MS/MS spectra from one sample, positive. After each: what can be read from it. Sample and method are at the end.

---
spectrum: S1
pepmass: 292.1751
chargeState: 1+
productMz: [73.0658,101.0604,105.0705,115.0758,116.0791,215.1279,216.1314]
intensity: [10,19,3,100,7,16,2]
annotation: ["C4H9O+","C5H9O2+",null,"C6H11O2+",null,"C11H19O4+ loss of C2H7NO2",null]
Call: Ion C13H26NO6+, likely [M+NH4]+ of C13H22O6; structure open. Confidence 0.98. Retention 542 s.

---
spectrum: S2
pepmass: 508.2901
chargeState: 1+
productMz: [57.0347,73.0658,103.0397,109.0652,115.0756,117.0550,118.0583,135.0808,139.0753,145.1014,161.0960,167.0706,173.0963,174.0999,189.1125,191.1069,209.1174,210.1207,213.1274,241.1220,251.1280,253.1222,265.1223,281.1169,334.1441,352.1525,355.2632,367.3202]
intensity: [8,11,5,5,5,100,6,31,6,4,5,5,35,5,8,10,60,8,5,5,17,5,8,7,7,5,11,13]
annotation: ["C3H5O+","C4H9O+","C4H7O3+","C7H9O+","C6H11O2+","C5H9O3+",null,"C9H11O+","C8H11O2+","C11H13+","C11H13O+","C9H11O3+","C12H13O+",null,"C9H17O4+","C12H15O2+","C12H17O3+",null,"C15H17O+",null,"C14H19O4+","C17H17O2+","C18H17O2+",null,null,null,"C24H35O2+",null]
Call: Ion C27H42NO8+, likely [M+NH4]+ of C27H38O8; structure open. Confidence 0.99. Retention 542 s.

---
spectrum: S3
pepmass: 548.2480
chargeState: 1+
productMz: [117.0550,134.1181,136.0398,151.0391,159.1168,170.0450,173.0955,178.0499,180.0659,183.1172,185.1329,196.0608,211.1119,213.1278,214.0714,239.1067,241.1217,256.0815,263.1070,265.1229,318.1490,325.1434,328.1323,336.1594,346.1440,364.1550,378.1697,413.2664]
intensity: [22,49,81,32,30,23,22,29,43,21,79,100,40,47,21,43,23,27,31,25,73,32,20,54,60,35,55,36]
annotation: ["C5H9O3+","C6H16NO2+","C7H6NO2+","C8H7O3+","C12H15+","C7H8NO4+",null,"C9H8NO3+","C9H10NO3+","C14H15+","C14H17+","C9H10NO4+","C15H15O+","C15H17O+","C9H12NO5+","C16H15O2+",null,"C11H14NO6+","C18H15O2+","C18H17O2+",null,"C20H21O4+","C19H20O5+•","C21H22NO3+","C19H22O6+•",null,"C20H26O7+•",null]
Call: Ion C28H38NO10+, likely [M+H]+ of C28H37NO10; structure open. Confidence 0.93. Retention 542 s.

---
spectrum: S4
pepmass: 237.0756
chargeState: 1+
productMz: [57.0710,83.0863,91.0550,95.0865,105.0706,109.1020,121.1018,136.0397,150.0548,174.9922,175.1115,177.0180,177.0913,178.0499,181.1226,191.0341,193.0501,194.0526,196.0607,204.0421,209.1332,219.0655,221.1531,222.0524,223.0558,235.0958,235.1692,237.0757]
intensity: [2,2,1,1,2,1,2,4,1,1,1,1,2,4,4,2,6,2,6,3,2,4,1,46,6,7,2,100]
annotation: ["C4H9+",null,null,null,null,null,null,null,null,null,null,null,null,null,null,null,"C10H9O4+ loss of C2H4O",null,null,null,null,"C12H11O4+ loss of H2O",null,"C11H10O5+•",null,null,null,"C12H13O5+ (precursor)"]
Call: Ion C12H13O5+, likely [M+H]+ of C12H12O5; structure open. Confidence 0.99. Retention 542 s.

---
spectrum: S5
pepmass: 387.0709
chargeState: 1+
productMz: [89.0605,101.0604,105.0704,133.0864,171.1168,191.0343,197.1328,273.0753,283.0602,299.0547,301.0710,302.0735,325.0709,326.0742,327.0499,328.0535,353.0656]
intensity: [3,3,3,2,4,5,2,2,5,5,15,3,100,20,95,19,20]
annotation: [null,null,null,null,null,"C10H7O4+",null,null,"C16H11O5+",null,"C16H13O6+ loss of C3H2O3",null,"C18H13O6+ loss of CH2O3",null,"C17H11O7+ loss of C2H4O2",null,null]
Call: Ion C19H15O9+, likely [M+H]+ of C19H14O9; structure open. Confidence 0.98. Retention 542 s.
Candidates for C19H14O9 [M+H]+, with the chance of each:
  Stictic acid, COc1cc(C)c2c(c1C=O)Oc1c(c(C)c(O)c3c1C(O)OC3=O)OC2=O 12%
  something else 88%

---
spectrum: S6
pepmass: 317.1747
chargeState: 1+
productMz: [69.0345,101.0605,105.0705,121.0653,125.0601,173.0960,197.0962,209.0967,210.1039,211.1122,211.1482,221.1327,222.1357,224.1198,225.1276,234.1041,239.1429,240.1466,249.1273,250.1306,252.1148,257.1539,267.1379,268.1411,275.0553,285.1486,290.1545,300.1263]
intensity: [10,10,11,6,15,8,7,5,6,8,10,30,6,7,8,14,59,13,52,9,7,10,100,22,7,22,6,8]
annotation: ["C4H5O+","C5H9O2+","C8H9+","C8H9O+","C7H9O2+","C12H13O+","C14H13O+",null,null,"C15H15O+","C16H19+","C17H17+ loss of C2H8O4",null,null,"C16H17O+ loss of C3H8O3","C17H14O+•","C17H19O+ loss of C2H6O3",null,"C18H17O+ loss of CH8O3",null,null,"C17H21O2+ loss of C2H4O2","C18H19O2+ loss of CH6O2",null,null,"C18H21O3+ loss of CH4O",null,null]
Call: Ion C19H25O4+, likely [M+H]+ of C19H24O4; structure open. Confidence 0.99. Retention 544 s.

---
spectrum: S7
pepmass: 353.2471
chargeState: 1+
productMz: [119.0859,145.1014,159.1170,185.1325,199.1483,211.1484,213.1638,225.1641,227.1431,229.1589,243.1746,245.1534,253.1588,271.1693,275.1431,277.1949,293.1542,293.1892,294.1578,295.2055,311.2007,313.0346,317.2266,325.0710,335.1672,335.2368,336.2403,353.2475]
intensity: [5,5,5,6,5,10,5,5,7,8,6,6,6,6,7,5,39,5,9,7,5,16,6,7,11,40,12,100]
annotation: ["C9H11+","C11H13+","C12H15+","C14H17+","C15H19+","C16H19+","C16H21+","C17H21+","C16H19O+","C16H21O+","C17H23O+","C16H21O2+","C18H21O+","C18H23O2+ loss of C6H10",null,"C21H25+ loss of C3H8O2",null,null,null,"C21H27O+ loss of C3H6O","C21H27O2+ loss of C3H6",null,"C24H29+ loss of 2 H2O",null,null,"C24H31O+ loss of H2O",null,"C24H33O2+ (precursor)"]
Call: Ion formula C24H33O2+; adduct and structure open. May be an in-source fragment. Confidence 0.99. Retention 545 s.

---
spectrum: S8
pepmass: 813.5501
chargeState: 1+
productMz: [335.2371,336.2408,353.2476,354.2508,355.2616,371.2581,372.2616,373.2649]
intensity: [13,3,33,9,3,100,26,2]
annotation: ["C24H31O+",null,"C24H33O2+",null,null,"C24H35O3+",null,null]
Call: Ion formula C48H77O10+; adduct and structure open. Confidence 1.00. Retention 546 s.
Candidates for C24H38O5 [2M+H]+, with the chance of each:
  7-Ketodeoxycholic acid, CC(CCC(=O)O)C1CCC2C3C(=O)CC4CC(O)CCC4(C)C3CC(O)C12C 30%
  something else 70%

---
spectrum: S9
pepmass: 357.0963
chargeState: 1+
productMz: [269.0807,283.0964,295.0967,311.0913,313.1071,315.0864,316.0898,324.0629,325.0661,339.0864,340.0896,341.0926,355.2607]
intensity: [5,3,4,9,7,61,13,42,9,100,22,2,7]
annotation: ["C16H13O4+ loss of C3H4O3",null,"C18H15O4+ loss of CH2O3","C18H15O5+ loss of CH2O2","C18H17O5+ loss of CO2","C17H15O6+ loss of C2H2O",null,"C18H12O6+•",null,"C19H15O6+ loss of H2O",null,null,null]
Call: Ion C19H17O7+, likely [M+H]+ of C19H16O7; structure open. Confidence 0.95. Retention 547 s.

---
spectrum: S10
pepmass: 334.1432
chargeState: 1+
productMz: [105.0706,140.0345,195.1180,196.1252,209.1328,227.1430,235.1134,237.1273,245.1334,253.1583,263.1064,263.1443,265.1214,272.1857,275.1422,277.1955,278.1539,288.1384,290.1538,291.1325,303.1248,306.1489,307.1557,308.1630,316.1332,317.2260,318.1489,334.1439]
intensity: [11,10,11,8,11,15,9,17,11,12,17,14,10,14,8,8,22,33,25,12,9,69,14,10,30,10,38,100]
annotation: ["C8H9+","C6H6NO3+","C15H15+","C15H16+•","C16H17+",null,"C17H15O+ loss of C4H5NO2","C17H17O+ loss of C4H3NO2","C19H17+ loss of C2H3NO3",null,"C18H15O2+ loss of C3H5NO","C19H19O+ loss of C2HNO2",null,null,null,null,"C19H20NO+ loss of C2O2","C20H18NO+ loss of CH2O2","C20H20NO+ loss of CO2",null,null,"C20H20NO2+ loss of CO",null,null,"C21H18NO2+ loss of H2O",null,null,"C21H20NO3+ (precursor)"]
Call: Ion formula C21H20NO3+; adduct and structure open. Confidence 0.93. Retention 547 s.

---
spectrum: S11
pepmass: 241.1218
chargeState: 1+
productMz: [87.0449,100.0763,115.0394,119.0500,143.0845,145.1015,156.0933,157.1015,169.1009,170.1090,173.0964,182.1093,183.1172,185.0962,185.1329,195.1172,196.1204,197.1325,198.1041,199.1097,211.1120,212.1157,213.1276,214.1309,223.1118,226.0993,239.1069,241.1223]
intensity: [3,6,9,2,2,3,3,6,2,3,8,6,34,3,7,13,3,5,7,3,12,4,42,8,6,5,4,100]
annotation: ["C4H7O2+",null,null,"C8H7O+",null,"C11H13+ loss of C5H4O2",null,"C12H13+ loss of C4H4O2","C13H13+ loss of C3H4O2",null,"C12H13O+ loss of C4H4O","C14H14+•","C14H15+ loss of C2H2O2","C13H13O+ loss of C3H4O","C14H17+ loss of C2O2","C15H15+ loss of CH2O2",null,"C15H17+ loss of CO2","C14H14O+•",null,"C15H15O+ loss of CH2O",null,"C15H17O+ loss of CO",null,"C16H15O+ loss of H2O","C15H14O2+•",null,"C16H17O2+ (precursor)"]
Call: Ion formula C16H17O2+; adduct and structure open. May be an in-source fragment. Confidence 0.99. Retention 548 s.

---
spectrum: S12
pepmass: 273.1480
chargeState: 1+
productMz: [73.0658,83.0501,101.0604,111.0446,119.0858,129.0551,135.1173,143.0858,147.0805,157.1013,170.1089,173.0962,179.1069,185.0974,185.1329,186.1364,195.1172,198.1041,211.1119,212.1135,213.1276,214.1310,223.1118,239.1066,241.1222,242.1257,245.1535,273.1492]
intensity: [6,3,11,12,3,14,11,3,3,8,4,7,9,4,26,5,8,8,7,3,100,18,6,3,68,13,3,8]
annotation: ["C4H9O+",null,"C5H9O2+","C6H7O2+",null,"C6H9O3+","C10H15+",null,null,"C12H13+",null,"C12H13O+","C11H15O2+ loss of C6H6O",null,"C14H17+ loss of C3H4O3",null,"C15H15+ loss of C2H6O3",null,"C15H15O+ loss of C2H6O2",null,"C15H17O+ loss of C2H4O2",null,"C16H15O+ loss of CH6O2",null,"C16H17O2+ loss of CH4O",null,null,"C17H21O3+ (precursor)"]
Call: Ion formula C17H21O3+; adduct and structure open. Confidence 0.99. Retention 549 s.

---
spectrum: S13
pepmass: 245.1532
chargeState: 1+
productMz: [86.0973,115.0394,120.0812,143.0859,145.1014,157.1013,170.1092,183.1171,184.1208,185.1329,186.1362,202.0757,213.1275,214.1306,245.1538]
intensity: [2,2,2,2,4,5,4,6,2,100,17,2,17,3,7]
annotation: [null,null,null,null,null,"C12H13+ loss of C4H8O2",null,"C14H15+ loss of C2H6O2",null,"C14H17+ loss of C2H4O2",null,null,"C15H17O+ loss of CH4O",null,"C16H21O2+ (precursor)"]
Call: Ion formula C16H21O2+; adduct and structure open. May be an in-source fragment. Confidence 1.00. Retention 549 s.

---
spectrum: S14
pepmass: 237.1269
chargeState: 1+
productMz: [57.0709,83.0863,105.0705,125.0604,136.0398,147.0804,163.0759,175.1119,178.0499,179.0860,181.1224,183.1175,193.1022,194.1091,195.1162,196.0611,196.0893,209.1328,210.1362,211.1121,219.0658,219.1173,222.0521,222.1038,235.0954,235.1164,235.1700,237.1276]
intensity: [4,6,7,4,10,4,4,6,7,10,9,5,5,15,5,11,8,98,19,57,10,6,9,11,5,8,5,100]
annotation: [null,"C6H11+","C8H9+",null,null,"C10H11O+ loss of C7H6",null,null,null,"C14H11+ loss of C3H6O",null,"C14H15+ loss of C3H2O","C15H13+ loss of C2H4O","C15H14+•",null,null,null,"C16H17+ loss of CO",null,"C15H15O+ loss of C2H2",null,"C17H15+ loss of H2O",null,"C16H14O+•",null,null,null,"C17H17O+ (precursor)"]
Call: Ion formula probably C17H17O+. May be an in-source fragment. Confidence 0.80. Retention 549 s.

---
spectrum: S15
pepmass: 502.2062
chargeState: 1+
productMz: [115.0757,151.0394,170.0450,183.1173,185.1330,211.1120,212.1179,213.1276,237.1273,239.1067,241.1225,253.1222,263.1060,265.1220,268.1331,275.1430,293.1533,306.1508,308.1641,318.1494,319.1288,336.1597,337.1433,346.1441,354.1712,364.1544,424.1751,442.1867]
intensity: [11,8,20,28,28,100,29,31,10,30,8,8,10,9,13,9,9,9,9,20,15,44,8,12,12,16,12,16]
annotation: ["C6H11O2+","C8H7O3+","C7H8NO4+","C14H15+","C14H17+","C15H15O+",null,"C15H17O+","C17H17O+","C16H15O2+","C16H17O2+","C17H17O2+",null,null,"C17H18NO2+","C20H19O+",null,"C20H20NO2+",null,"C21H20NO2+","C13H21NO8+•","C21H22NO3+","C21H21O4+",null,"C21H24NO4+","C22H22NO4+",null,"C24H28NO7+ loss of C2H4O2"]
Call: Ion C26H32NO9+, likely [M+H]+ of C26H31NO9; structure open. Confidence 0.95. Retention 552 s.

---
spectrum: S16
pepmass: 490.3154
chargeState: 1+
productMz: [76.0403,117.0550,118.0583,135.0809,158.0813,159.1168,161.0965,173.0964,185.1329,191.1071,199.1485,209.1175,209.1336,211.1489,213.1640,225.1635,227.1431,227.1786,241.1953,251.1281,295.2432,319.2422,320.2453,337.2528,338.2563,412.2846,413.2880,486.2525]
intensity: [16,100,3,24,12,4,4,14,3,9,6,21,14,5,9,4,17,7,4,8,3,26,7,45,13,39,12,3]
annotation: ["C2H6NO2+","C5H9O3+",null,"C9H11O+","C7H12NO3+",null,null,"C12H13O+",null,"C12H15O2+","C15H19+","C12H17O3+","C16H17+","C16H19+","C16H21+",null,"C16H19O+",null,null,"C14H19O4+",null,null,null,"C24H33O+",null,"C26H38NO3+ loss of C2H6O3",null,null]
Call: Ion formula C28H44NO6+; adduct and structure open. Class: Steroids and steroid derivatives. Confidence 0.97. Retention 552 s.

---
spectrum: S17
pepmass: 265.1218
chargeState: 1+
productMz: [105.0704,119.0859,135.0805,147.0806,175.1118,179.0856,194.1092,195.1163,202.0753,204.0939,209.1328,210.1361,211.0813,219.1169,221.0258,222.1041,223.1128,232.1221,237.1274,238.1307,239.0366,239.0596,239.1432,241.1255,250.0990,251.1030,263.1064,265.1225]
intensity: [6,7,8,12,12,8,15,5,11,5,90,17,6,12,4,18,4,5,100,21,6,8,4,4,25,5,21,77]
annotation: ["C8H9+","C9H11+","C9H11O+","C10H11O+",null,"C14H11+ loss of C4H6O2","C15H14+•",null,null,null,"C16H17+ loss of C2O2",null,null,"C17H15+ loss of CH2O2",null,"C16H14O+•","C16H15O+ loss of C2H2O",null,"C17H17O+ loss of CO",null,null,null,null,null,"C17H14O2+•",null,null,"C18H17O2+ (precursor)"]
Call: Ion formula C18H17O2+; adduct and structure open. May be an in-source fragment. Confidence 0.98. Retention 554 s.

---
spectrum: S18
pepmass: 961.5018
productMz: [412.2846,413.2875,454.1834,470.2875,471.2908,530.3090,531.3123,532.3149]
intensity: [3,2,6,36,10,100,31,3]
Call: Not annotated. Retention 554 s.

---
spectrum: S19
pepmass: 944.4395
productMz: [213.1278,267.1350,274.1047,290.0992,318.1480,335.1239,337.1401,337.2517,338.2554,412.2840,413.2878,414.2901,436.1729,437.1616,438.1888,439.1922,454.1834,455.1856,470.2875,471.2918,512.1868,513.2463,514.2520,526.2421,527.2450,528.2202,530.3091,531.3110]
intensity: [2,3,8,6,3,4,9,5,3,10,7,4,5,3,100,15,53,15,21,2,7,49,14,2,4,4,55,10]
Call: Unassigned. Retention 556 s.

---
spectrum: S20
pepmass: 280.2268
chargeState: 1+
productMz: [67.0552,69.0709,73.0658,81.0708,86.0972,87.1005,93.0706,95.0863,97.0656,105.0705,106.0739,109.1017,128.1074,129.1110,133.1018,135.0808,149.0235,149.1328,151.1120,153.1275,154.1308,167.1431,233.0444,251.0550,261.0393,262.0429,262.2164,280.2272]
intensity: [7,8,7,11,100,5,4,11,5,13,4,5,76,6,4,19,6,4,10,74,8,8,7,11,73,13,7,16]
annotation: ["C5H7+","C5H9+","C4H9O+","C6H9+","C5H12N+",null,"C7H9+","C7H11+","C6H9O+","C8H9+",null,"C8H13+","C7H14NO+",null,"C10H13+","C9H11O+",null,"C11H17+","C10H15O+","C10H17O+",null,"C11H19O+",null,null,null,null,"C17H28NO+ loss of H2O","C17H30NO2+ (precursor)"]
Call: Ion formula C17H30NO2+; adduct and structure open. Confidence 1.00. Retention 562 s.

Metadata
Species: Fusarium fujikuroi
Mass spectrometer: Q Exactive
Material: culture extract
Treatment: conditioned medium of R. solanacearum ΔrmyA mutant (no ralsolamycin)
Medium: low-nitrogen ICI medium (6 mM NH4NO3)
Data set: Fusarium
MassIVE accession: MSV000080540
